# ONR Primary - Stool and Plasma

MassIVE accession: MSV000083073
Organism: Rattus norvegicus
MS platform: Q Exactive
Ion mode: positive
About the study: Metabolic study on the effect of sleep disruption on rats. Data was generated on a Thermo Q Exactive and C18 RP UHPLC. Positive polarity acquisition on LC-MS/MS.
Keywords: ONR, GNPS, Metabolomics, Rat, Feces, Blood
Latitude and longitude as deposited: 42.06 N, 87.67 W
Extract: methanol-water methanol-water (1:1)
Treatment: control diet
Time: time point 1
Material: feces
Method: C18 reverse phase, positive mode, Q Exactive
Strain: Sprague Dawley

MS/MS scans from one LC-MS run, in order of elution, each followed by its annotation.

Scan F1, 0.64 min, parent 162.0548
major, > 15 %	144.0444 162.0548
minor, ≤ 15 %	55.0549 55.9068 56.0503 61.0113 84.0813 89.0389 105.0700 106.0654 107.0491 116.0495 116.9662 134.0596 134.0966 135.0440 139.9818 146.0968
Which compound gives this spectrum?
Fragments: 144.0444 C9H6NO+, 135.0440 C8H7O2+, 134.0596 C8H8NO+, 116.0495 C8H6N+. Composition C9H8NO2+; not identified further.

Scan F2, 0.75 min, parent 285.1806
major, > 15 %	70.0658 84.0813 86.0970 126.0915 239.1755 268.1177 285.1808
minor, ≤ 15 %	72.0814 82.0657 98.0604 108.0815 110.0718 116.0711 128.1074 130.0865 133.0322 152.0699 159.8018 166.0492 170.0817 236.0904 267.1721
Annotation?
Main product ions: 239.1755 C13H23N2O2+, 126.0915 C7H12NO+, 84.0813 C5H10N+, 70.0658 C4H8N+. Likely formula C14H24N2O4 ([M+H]+, ion C14H25N2O4+). Likely class: Carboxylic acids and derivatives.
Structure candidates for C14H24N2O4 [M+H]+, most likely first: CCC(C)C(NC(=O)C1CCCN(C(C)=O)C1)C(=O)O 0.15 | not listed 0.85

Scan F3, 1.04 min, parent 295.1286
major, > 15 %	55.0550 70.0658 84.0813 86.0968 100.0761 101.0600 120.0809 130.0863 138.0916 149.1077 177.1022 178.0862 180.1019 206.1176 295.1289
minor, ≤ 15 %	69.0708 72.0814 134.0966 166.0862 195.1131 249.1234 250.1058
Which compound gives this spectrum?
Fragment formulas: 100.0761 C5H10NO+, 86.0968 C5H12N+, 84.0813 C5H10N+. Likely formula C14H18N2O5 ([M+H]+, ion C14H19N2O5+). Likely class: Carboxylic acids and derivatives.

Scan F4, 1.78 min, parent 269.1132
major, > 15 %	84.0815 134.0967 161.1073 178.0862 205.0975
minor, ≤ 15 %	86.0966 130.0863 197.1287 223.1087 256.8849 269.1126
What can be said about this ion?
Fragments: 205.0975 C11H13N2O2+, 178.0862 C10H12NO2+. Likely formula C12H16N2O5 ([M+H]+, ion C12H17N2O5+). Likely class: Carboxylic acids and derivatives.
Structure candidates for C12H16N2O5 [M+H]+, most likely first: NC(CCCCn1c(C=O)ccc1C(=O)O)C(=O)O (in silico) 0.18 | not listed 0.82

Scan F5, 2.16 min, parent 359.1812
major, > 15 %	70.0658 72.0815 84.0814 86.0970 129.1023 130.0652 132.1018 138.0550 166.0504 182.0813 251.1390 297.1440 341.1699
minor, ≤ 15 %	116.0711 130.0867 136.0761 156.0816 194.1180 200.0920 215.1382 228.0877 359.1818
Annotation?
Best ion formula, uncertain: C16H27N2O7+. This ion alone may not settle the call.

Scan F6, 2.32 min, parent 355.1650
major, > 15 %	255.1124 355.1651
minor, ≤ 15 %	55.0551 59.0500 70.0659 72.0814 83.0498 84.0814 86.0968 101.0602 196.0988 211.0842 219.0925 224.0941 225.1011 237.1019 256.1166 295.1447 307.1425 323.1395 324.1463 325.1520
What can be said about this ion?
Peaks explained: 255.1124 C15H15N2O2+, 101.0602 C5H9O2+. Best formula C20H22N2O4 as [M+H]+; not identified further.

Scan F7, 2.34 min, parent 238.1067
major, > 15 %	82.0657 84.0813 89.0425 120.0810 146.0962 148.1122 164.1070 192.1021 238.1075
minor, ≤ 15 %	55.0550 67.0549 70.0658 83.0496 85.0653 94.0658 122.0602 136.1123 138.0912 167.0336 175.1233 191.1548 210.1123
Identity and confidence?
Fragment formulas: 192.1021 C11H14NO2+, 164.1070 C10H14NO+, 148.1122 C10H14N+, 146.0962 C10H12N+, 120.0810 C8H10N+, 84.0813 C5H10N+. Likely formula C12H15NO4 ([M+H]+, ion C12H16NO4+).

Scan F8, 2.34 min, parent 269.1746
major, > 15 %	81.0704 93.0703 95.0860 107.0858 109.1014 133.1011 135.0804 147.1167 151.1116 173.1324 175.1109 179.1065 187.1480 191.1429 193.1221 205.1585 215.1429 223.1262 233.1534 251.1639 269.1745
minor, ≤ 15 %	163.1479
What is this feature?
Peaks explained: 251.1639 C15H23O3+, 233.1534 C15H21O2+, 191.1429 C13H19O+, 179.1065 C11H15O2+, 151.1116 C10H15O+, 135.0804 C9H11O+. Likely formula C15H24O4 ([M+H]+, ion C15H25O4+).
Structure candidates for C15H24O4 [M+H]+, most likely first: Deoxydihydro-artemisinin, CC1CCC2C(C)C(O)OC3OC4(C)CCC1C32O4 0.10 | CC1CCC2C(C)COC3OC4(C)CCC1C32OO4 0.03 | not listed 0.87

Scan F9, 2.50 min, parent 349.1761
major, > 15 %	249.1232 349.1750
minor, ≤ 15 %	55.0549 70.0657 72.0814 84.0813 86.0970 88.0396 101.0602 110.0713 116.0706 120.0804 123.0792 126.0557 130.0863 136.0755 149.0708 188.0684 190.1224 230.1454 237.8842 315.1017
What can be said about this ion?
Peaks explained: 249.1232 C13H17N2O3+, 190.1224 C12H16NO+. Composition C18H25N2O5+; not identified further. Likely class: Carboxylic acids and derivatives.

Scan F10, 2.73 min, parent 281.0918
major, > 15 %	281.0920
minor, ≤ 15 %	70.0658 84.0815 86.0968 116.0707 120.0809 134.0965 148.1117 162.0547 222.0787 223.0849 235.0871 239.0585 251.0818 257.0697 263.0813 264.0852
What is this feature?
Main product ions: 263.0813 C16H11N2O2+, 235.0871 C15H11N2O+. Likely formula C16H12N2O3 ([M+H]+, ion C16H13N2O3+).

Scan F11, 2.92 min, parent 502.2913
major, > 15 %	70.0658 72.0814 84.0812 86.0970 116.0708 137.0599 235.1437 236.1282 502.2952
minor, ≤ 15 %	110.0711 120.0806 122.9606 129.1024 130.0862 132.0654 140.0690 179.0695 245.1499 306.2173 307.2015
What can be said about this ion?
Main product ions: 236.1282 C13H18NO3+, 116.0708 C5H10NO2+, 86.0970 C5H12N+, 84.0812 C5H10N+, 72.0814 C4H10N+, 70.0658 C4H8N+. Likely formula C27H39N3O6 ([M+H]+, ion C27H40N3O6+). Likely class: Phenols.
Structure candidates for C27H39N3O6 [M+H]+, most likely first: COc1cc(CCC(=O)NCCCCNCCCNC(=O)CCc2ccc(O)c(OC)c2)ccc1O (in silico) 0.07 | COc1cc(CCC(=O)NCCCN(CCCCN)C(=O)CCc2ccc(O)c(OC)c2)ccc1O (in silico) 0.03 | not listed 0.90

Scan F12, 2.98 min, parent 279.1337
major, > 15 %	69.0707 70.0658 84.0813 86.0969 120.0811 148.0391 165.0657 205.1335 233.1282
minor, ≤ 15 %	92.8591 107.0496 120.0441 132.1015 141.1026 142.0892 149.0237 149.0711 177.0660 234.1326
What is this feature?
Assigned ions: 233.1282 C13H17N2O2+, 120.0811 C8H10N+, 70.0658 C4H8N+. Composition C14H19N2O4+; not identified further. Likely class: Carboxylic acids and derivatives.

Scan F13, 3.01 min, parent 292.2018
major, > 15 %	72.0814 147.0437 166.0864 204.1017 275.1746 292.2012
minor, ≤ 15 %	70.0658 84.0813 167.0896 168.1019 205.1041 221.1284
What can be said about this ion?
Peaks explained: 221.1284 C12H17N2O2+, 204.1017 C12H14NO2+, 147.0437 C9H7O2+, 72.0814 C4H10N+. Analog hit: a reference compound | NCCCCNCCCNC(=O)C=Cc1ccccc1 | [M+H]+ | delta +15.9949 | +O. Ion C16H26N3O2+, neutral C16H25N3O2. Probably an extra oxygen (hydroxylated or oxidized form); the site is not known. The scaffold is a hypothesis.

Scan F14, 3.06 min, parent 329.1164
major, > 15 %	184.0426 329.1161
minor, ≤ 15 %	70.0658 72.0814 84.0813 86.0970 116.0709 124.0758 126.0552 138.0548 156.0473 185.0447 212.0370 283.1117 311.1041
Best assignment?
Peaks explained: 184.0426 C8H10NO2S+, 72.0814 C4H10N+. Best ion formula, uncertain: C14H21N2O5S+.

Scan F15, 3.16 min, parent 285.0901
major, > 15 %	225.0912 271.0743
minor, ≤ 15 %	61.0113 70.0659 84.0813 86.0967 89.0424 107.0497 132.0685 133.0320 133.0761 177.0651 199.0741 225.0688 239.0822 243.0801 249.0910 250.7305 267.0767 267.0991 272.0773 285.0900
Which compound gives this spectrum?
Peaks explained: 271.0743 C11H15N2O4S+, 84.0813 C5H10N+. Best formula C12H16N2O4S as [M+H]+; not identified further.

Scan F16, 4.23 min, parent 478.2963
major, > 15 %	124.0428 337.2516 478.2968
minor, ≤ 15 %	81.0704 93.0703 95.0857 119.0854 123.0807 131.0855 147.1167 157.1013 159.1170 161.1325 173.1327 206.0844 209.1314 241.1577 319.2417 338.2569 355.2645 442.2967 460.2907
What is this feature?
Main product ions: 319.2417 C24H31+, 173.1327 C13H17+, 161.1325 C12H17+, 159.1170 C12H15+, 147.1167 C11H15+, 124.0428 C3H10NO2S+. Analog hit: taurohyocholic acid | CC(CCC(=O)NCCS(=O)(=O)O)C1CCC2C3C(O)C(O)C4CC(O)CCC4(C)C3CCC12C | [M+H-2H2O]+ | delta -1.9793 | +CH2 -O. That gives C27H44NO4S+. Treat the relationship as a lead only.

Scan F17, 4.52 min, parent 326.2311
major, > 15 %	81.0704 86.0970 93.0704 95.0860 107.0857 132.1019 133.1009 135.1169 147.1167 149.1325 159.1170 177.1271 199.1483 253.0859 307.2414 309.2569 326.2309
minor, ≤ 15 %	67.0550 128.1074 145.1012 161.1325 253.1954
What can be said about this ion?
Fragment formulas: 159.1170 C12H15+, 147.1167 C11H15+, 135.1169 C10H15+, 133.1009 C10H13+, 132.1019 C6H14NO2+, 86.0970 C5H12N+. Composition C18H32NO4+; not identified further. Likely class: Carboxylic acids and derivatives.
Structure candidates for C18H31NO4 [M+H]+, most likely first: N-<9,10-dihydrojasmonoyl>-(S)-isoleucine, CCCCCC1C(=O)CCC1CC(=O)NC(C(=O)O)C(C)CC 0.21 | not listed 0.79

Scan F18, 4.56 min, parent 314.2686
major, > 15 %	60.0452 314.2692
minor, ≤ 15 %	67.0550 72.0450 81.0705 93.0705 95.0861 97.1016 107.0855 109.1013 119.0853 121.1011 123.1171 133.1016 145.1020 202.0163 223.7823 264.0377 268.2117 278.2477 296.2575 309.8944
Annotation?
Fragments: 278.2477 C18H32NO+, 93.0705 C7H9+, 81.0705 C6H9+, 72.0450 C3H6NO+, 67.0550 C5H7+, 60.0452 C2H6NO+. Composition C18H36NO3+; not identified further.
Structure candidates for C18H35NO3 [M+H]+, most likely first: 12-[5-hydroxy-6-(hydroxymethyl)piperidin-2-yl]dodecan-2-one, CC(=O)CCCCCCCCCCC1CCC(O)C(CO)N1 0.06 | Prosopinine, CCC(=O)CCCCCCCCCC1CCC(O)C(CO)N1 0.05 | 12-[5-hydroxy-6-(hydroxymethyl)piperidin-2-yl]dodecan-6-one, CCCCCC(=O)CCCCCCC1CCC(O)C(CO)N1 0.04 | not listed 0.85

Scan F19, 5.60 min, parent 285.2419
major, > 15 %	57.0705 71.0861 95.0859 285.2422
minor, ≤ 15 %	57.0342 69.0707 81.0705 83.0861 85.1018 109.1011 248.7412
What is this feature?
Fragments: 95.0859 C7H11+, 81.0705 C6H9+, 71.0861 C5H11+, 57.0705 C4H9+. Composition C17H33O3+; not identified further. Likely class: Glycerolipids.

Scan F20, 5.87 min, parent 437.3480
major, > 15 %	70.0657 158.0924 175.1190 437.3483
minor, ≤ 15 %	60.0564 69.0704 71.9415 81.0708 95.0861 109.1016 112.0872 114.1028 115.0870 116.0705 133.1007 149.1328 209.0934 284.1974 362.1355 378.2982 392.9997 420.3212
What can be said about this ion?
Main product ions: 175.1190 C6H15N4O2+, 158.0924 C6H12N3O2+, 70.0657 C4H8N+. Likely formula C24H44N4O3 ([M+H]+, ion C24H45N4O3+). Likely class: Carboxylic acids and derivatives.

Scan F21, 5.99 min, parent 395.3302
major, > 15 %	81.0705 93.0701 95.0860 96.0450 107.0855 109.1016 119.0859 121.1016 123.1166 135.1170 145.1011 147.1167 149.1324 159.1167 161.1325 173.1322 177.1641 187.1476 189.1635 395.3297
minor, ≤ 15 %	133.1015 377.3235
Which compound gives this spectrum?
Peaks explained: 173.1322 C13H17+, 119.0859 C9H11+. Composition C28H43O+; not identified further.

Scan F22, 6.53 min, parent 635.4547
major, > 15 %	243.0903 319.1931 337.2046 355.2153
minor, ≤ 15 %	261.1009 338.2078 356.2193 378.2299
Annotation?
No confident match or formula.

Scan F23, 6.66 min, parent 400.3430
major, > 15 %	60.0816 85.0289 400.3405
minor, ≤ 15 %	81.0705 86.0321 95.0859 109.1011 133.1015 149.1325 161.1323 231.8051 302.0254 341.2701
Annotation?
Composition C23H46NO4+; not identified further. Likely class: Fatty Acyls.

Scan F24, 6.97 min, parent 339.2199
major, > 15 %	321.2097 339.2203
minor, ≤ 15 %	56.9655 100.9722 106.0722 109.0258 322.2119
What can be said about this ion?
No annotation.

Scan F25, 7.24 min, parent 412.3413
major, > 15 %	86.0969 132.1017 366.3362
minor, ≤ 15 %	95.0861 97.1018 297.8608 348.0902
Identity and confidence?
Composition C24H46NO4+; not identified further. Likely class: Carboxylic acids and derivatives.
